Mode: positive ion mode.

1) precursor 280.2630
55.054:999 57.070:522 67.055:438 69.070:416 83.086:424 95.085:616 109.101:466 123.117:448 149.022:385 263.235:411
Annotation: The ion is C18H34NO+. RT = 626 s.
Peak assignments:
  123.117 C9H15+
  109.101 C8H13+
  95.085 C7H11+
  83.086 C6H11+
  69.070 C5H9+
  67.055 C5H7+
  57.070 C4H9+
  55.054 C4H7+

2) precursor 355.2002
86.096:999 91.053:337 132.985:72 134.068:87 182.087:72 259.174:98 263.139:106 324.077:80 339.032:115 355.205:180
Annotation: No confident match or formula. RT = 540 s

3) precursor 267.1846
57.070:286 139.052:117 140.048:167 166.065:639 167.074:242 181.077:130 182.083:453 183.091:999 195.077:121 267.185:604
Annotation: Likely formula C18H22N2 ([M+H]+, ion C18H23N2+). RT = 304 s.
Peak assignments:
  267.185 C18H23N2+ (precursor)
  183.091 C12H11N2+ loss of C6H12
  182.083 C12H10N2+•
  181.077 C12H9N2+ loss of C6H14
  167.074 C12H9N+•
  166.065 C12H8N+
  57.070 C4H9+

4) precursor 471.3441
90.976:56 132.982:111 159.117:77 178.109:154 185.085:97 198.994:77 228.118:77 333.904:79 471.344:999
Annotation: No annotation. RT = 632 s

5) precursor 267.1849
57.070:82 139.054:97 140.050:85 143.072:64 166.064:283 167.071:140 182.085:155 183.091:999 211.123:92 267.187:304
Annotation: Likely formula C18H22N2 ([M+H]+, ion C18H23N2+). RT = 315 s.
Peak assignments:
  267.187 C18H23N2+ (precursor)
  211.123 C14H15N2+ loss of C4H8
  183.091 C12H11N2+ loss of C6H12
  182.085 C12H10N2+•
  166.064 C12H8N+
  140.050 C10H6N+
  139.054 C11H7+
  57.070 C4H9+

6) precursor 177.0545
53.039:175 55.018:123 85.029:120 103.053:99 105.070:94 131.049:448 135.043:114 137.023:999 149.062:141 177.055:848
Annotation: The ion is C10H9O3+. RT = 186 s.
Peak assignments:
  177.055 C10H9O3+ (precursor)
  137.023 C7H5O3+ loss of C3H4
  135.043 C8H7O2+ loss of C2H2O
  131.049 C9H7O+ loss of CH2O2
  105.070 C8H9+ loss of C2O3
  103.053 C8H7+ loss of C2H2O3
  85.029 C4H5O2+ loss of C6H4O
  55.018 C3H3O+
  53.039 C4H5+

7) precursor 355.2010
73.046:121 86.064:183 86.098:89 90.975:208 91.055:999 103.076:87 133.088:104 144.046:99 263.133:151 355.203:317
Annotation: The ion is C21H27N2O3+. RT = 656 s.
Peak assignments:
  355.203 C21H27N2O3+ (precursor)
  103.076 C5H11O2+
  91.055 C7H7+

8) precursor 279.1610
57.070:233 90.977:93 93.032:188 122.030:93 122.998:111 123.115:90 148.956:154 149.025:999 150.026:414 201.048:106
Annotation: Unassigned. RT = 396 s

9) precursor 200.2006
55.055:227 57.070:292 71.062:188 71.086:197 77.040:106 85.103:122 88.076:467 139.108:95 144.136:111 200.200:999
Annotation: Likely formula C12H25NO ([M+H]+, ion C12H26NO+). RT = 374 s.
Structure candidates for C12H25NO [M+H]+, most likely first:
  Dodecanamide, CCCCCCCCCCCC(N)=O: 0.36
  not listed: 0.64
Peak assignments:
  200.200 C12H26NO+ (precursor)
  88.076 C4H10NO+
  71.086 C5H11+
  57.070 C4H9+
  55.055 C4H7+

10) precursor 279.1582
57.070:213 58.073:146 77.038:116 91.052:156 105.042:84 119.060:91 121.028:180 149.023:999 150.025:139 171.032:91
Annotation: Likely formula C16H22O4 ([M+H]+, ion C16H23O4+). Likely class: Benzene and substituted derivatives. RT = 394 s.
Structure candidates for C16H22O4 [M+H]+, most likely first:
  Dibutyl phthalate, CCCCOC(=O)c1ccccc1C(=O)OCCCC: 0.19
  Diisobutyl phthalate, CC(C)COC(=O)c1ccccc1C(=O)OCC(C)C: 0.11
  O=C1CCC2(CC1)OOC1(O2)C2CC3CC(C2)CC1C3: 0.04
  not listed: 0.66
Peak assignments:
  149.023 C8H5O3+
  121.028 C7H5O2+
  77.038 C6H5+
  57.070 C4H9+

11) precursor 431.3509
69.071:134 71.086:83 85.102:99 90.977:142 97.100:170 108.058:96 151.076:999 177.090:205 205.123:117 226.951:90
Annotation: The ion is C28H47O3+. RT = 635 s.
Structure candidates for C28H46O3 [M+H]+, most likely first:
  Cc1c(O)cc2c(c1C)OC(C)(CCCC(C)CCCC(C)CCCC(C)C)CC2=O: 0.16
  Cc1c(O)cc2c(c1C)OC(C)(CCCC(C)CCCC(C)CCC1OC1(C)C)CC2 (in silico): 0.03
  not listed: 0.81
Peak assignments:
  205.123 C13H17O2+
  177.090 C11H13O2+
  151.076 C9H11O2+
  85.102 C6H13+
  71.086 C5H11+

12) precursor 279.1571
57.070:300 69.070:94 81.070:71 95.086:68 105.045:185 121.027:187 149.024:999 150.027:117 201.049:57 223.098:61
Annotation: C16H22O4, [M+H]+: Dibutyl phthalate or an isomer (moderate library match). c1(C(=O)OCCCC)ccccc1C(=O)OCCCC The isomer Diisobutyl phthalate (CC(C)COC(=O)c1ccccc1C(=O)OCC(C)C) fits about as well. RT = 396 s.
Peak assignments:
  149.024 C8H5O3+
  121.027 C7H5O2+
  95.086 C7H11+
  81.070 C6H9+
  69.070 C5H9+
  57.070 C4H9+

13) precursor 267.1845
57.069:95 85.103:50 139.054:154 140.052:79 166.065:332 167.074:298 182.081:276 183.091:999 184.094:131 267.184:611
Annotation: Likely formula C18H22N2 ([M+H]+, ion C18H23N2+). RT = 316 s.
Peak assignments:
  267.184 C18H23N2+ (precursor)
  183.091 C12H11N2+ loss of C6H12
  167.074 C12H9N+•
  166.065 C12H8N+
  139.054 C11H7+
  57.069 C4H9+

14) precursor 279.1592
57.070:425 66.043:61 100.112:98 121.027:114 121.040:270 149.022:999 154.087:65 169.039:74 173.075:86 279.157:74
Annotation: Likely formula C16H22O4 ([M+H]+, ion C16H23O4+). Likely class: Benzene and substituted derivatives. RT = 395 s.
Structure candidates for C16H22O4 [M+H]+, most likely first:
  Dibutyl phthalate, CCCCOC(=O)c1ccccc1C(=O)OCCCC: 0.29
  Diisobutyl phthalate, CC(C)COC(=O)c1ccccc1C(=O)OCC(C)C: 0.09
  Octyl hydrogen phthalate, CCCCCCCCOC(=O)c1ccccc1C(=O)O: 0.05
  not listed: 0.57
Peak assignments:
  279.157 C16H23O4+ (precursor)
  149.022 C8H5O3+
  121.027 C7H5O2+
  57.070 C4H9+

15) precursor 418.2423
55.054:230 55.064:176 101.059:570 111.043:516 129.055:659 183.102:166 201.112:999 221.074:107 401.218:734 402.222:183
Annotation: The ion is C20H36NO8+. RT = 208 s.
Peak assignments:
  401.218 C20H33O8+ loss of NH3
  201.112 C10H17O4+
  183.102 C10H15O3+
  129.055 C6H9O3+
  111.043 C6H7O2+
  101.059 C5H9O2+
  55.054 C4H7+

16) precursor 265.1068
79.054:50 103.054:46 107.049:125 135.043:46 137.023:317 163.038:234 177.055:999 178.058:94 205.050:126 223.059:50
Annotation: Likely formula C14H16O5 ([M+H]+, ion C14H17O5+). RT = 186 s.
Peak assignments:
  223.059 C11H11O5+ loss of C3H6
  205.050 C11H9O4+ loss of C3H8O
  177.055 C10H9O3+ loss of C4H8O2
  163.038 C9H7O3+
  137.023 C7H5O3+
  135.043 C8H7O2+
  107.049 C7H7O+
  103.054 C8H7+
  79.054 C6H7+

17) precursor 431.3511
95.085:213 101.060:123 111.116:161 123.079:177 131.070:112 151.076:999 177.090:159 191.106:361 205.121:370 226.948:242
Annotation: The ion is C28H47O3+. RT = 634 s.
Peak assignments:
  205.121 C13H17O2+
  191.106 C12H15O2+
  177.090 C11H13O2+
  151.076 C9H11O2+
  131.070 C6H11O3+
  123.079 C8H11O+
  111.116 C8H15+
  101.060 C5H9O2+
  95.085 C7H11+

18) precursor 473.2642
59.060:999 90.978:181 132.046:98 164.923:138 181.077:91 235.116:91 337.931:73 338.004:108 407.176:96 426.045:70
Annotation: No annotation. RT = 254 s

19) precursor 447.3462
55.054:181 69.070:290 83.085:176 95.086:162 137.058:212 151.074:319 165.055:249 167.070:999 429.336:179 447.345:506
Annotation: The ion is C28H47O4+. RT = 676 s.
Peak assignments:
  447.345 C28H47O4+ (precursor)
  429.336 C28H45O3+ loss of H2O
  167.070 C9H11O3+
  165.055 C9H9O3+
  151.074 C9H11O2+
  95.086 C7H11+
  83.085 C6H11+
  69.070 C5H9+
  55.054 C4H7+

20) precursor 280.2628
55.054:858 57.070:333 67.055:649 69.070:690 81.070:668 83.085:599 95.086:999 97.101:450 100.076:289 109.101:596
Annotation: The ion is C18H34NO+. Likely class: Fatty Acyls. RT = 633 s.
Peak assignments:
  109.101 C8H13+
  100.076 C5H10NO+
  97.101 C7H13+
  95.086 C7H11+
  83.085 C6H11+
  81.070 C6H9+
  69.070 C5H9+
  67.055 C5H7+
  57.070 C4H9+
  55.054 C4H7+

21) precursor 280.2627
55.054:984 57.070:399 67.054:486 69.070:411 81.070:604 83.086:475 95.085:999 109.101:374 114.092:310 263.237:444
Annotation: The ion is C18H34NO+. Likely class: Fatty Acyls. RT = 627 s.
Peak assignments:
  263.237 C18H31O+ loss of NH3
  114.092 C6H12NO+
  109.101 C8H13+
  95.085 C7H11+
  83.086 C6H11+
  81.070 C6H9+
  69.070 C5H9+
  67.054 C5H7+
  57.070 C4H9+
  55.054 C4H7+

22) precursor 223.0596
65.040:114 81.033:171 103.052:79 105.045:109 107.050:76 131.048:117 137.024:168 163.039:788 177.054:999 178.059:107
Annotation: Likely formula C11H10O5 ([M+H]+, ion C11H11O5+). RT = 187 s.
Peak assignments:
  177.054 C10H9O3+ loss of CH2O2
  163.039 C9H7O3+ loss of C2H4O2
  137.024 C7H5O3+ loss of C4H6O2
  107.050 C7H7O+
  81.033 C5H5O+

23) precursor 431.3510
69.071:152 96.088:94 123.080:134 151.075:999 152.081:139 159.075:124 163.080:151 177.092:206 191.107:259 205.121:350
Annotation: The ion is C28H47O3+. RT = 635 s.
Peak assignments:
  205.121 C13H17O2+
  191.107 C12H15O2+
  151.075 C9H11O2+
  123.080 C8H11O+

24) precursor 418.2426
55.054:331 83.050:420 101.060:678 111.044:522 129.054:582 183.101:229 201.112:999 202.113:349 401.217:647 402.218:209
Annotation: The ion is C20H36NO8+. RT = 209 s.
Peak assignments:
  401.217 C20H33O8+ loss of NH3
  201.112 C10H17O4+
  183.101 C10H15O3+
  129.054 C6H9O3+
  111.044 C6H7O2+
  101.060 C5H9O2+
  83.050 C5H7O+
  55.054 C4H7+

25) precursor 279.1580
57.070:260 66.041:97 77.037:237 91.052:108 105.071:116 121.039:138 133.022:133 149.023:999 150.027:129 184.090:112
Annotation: Likely formula C16H22O4 ([M+H]+, ion C16H23O4+). Likely class: Benzene and substituted derivatives. RT = 392 s.
Structure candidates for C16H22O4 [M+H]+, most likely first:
  Diisobutyl phthalate, CC(C)COC(=O)c1ccccc1C(=O)OCC(C)C: 0.12
  Octyl hydrogen phthalate, CCCCCCCCOC(=O)c1ccccc1C(=O)O: 0.03
  O=C1CCC2(CC1)OOC1(O2)C2CC3CC(C2)CC1C3: 0.03
  not listed: 0.82
Peak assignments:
  149.023 C8H5O3+
  77.037 C6H5+
  57.070 C4H9+

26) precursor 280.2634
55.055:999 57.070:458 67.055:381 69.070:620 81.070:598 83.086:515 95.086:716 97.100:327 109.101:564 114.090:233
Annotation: The ion is C18H34NO+. RT = 633 s.
Peak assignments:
  114.090 C6H12NO+
  109.101 C8H13+
  97.100 C7H13+
  95.086 C7H11+
  83.086 C6H11+
  81.070 C6H9+
  69.070 C5H9+
  67.055 C5H7+
  57.070 C4H9+
  55.055 C4H7+

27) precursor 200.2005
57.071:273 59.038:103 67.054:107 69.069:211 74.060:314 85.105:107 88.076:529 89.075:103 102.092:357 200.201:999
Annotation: Likely formula C12H25NO ([M+H]+, ion C12H26NO+). RT = 375 s.
Structure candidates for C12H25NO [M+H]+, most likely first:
  Dodecanamide, CCCCCCCCCCCC(N)=O: 0.47
  not listed: 0.53
Peak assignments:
  200.201 C12H26NO+ (precursor)
  88.076 C4H10NO+
  74.060 C3H8NO+
  69.069 C5H9+
  67.054 C5H7+
  57.071 C4H9+

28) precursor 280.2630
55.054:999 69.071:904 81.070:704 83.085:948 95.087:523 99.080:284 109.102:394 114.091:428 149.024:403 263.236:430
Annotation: The ion is C18H34NO+. RT = 625 s.
Peak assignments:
  263.236 C18H31O+ loss of NH3
  114.091 C6H12NO+
  109.102 C8H13+
  99.080 C6H11O+
  95.087 C7H11+
  83.085 C6H11+
  81.070 C6H9+
  69.071 C5H9+
  55.054 C4H7+

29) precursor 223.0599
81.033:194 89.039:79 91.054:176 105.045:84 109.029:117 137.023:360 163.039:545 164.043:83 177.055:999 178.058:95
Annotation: Likely formula C11H10O5 ([M+H]+, ion C11H11O5+). RT = 186 s.
Peak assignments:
  177.055 C10H9O3+ loss of CH2O2
  163.039 C9H7O3+ loss of C2H4O2
  137.023 C7H5O3+ loss of C4H6O2
  109.029 C6H5O2+
  91.054 C7H7+
  89.039 C7H5+
  81.033 C5H5O+

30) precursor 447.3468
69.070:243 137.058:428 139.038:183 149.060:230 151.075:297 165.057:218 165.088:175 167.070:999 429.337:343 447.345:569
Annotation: The ion is C28H47O4+. RT = 675 s.
Peak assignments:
  447.345 C28H47O4+ (precursor)
  429.337 C28H45O3+ loss of H2O
  167.070 C9H11O3+
  151.075 C9H11O2+
  149.060 C9H9O2+
  139.038 C7H7O3+
  69.070 C5H9+

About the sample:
Sample origin: Nepenthes x ventrata
Mass spectrometer: Bruker Daltonics maXis series
Extract: non-polar (MTBE)
Material: leaf blade
Method: diluted 1:10 injection, positive mode
Time: 72 h
Treatment: untreated (no prey)
Study: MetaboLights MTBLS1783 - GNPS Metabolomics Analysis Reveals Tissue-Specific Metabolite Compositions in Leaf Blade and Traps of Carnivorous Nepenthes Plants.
Tags: GNPS Metabolomics MetaboLights
